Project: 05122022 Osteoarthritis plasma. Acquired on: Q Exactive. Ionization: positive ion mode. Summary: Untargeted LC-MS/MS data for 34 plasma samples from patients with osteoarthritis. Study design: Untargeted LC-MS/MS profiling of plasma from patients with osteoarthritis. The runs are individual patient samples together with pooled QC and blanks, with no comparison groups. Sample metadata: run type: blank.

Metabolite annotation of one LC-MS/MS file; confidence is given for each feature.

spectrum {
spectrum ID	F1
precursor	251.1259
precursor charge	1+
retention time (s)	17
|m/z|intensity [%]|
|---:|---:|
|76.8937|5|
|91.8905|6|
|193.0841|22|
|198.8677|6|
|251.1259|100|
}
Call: The ion is C12H20NaO4+. Estimated probability 0.91.

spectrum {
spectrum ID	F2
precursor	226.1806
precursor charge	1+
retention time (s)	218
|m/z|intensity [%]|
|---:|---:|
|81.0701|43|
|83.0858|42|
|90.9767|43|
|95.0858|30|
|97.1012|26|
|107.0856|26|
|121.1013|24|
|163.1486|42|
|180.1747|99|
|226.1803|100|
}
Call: The ion is C13H24NO2+. Estimated probability 1.00.

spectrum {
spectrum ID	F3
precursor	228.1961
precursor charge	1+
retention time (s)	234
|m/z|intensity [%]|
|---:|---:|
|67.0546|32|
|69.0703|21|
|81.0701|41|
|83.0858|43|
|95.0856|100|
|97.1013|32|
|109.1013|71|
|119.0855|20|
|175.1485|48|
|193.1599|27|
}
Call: The ion is C13H26NO2+. Estimated probability 1.00.
